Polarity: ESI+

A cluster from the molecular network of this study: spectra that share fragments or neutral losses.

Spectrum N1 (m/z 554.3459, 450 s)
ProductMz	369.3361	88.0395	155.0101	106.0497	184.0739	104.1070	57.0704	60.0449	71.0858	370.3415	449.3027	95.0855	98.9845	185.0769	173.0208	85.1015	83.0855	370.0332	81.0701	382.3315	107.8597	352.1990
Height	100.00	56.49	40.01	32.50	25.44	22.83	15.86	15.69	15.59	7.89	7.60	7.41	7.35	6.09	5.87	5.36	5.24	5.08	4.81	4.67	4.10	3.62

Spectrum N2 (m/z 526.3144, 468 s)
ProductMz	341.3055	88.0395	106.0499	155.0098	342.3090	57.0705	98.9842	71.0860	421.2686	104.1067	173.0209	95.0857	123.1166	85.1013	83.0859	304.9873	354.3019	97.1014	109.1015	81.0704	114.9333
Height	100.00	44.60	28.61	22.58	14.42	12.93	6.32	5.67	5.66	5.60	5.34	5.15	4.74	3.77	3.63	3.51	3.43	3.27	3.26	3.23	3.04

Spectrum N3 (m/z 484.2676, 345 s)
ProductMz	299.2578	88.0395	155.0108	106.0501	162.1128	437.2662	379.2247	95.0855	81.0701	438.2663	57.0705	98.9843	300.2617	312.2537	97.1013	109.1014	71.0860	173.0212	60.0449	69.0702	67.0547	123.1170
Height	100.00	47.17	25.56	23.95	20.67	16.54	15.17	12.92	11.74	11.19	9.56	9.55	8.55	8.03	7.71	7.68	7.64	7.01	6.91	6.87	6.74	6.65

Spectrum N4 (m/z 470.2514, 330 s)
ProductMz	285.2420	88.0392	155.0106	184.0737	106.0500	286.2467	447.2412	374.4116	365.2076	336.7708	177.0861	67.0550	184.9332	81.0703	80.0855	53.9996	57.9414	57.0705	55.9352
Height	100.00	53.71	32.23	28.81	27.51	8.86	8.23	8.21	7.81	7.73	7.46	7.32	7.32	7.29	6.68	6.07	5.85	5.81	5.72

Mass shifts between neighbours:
N1 - N2: 28.0316 (+C2H4)
N2 - N3: 42.0468 (+C3H6)
N2 - N4: 56.0630 (+C4H8)

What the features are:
N1: [M+H]+ of LPS 20:0, C26H52NO9P.
N2: C24H48NO9P, [M+H]+: LPS 18:0 or an isomer (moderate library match). Class: lysophosphatidylserine.
N3: [M+H]+ of LPS 15:0, C21H42NO9P. Estimated probability 0.92.
N4: N2 -C4H8, so C20H40NO9P as [M+H]+; structure inferred from the neighbour only. Likely change: C4H8 fewer (shorter chain).
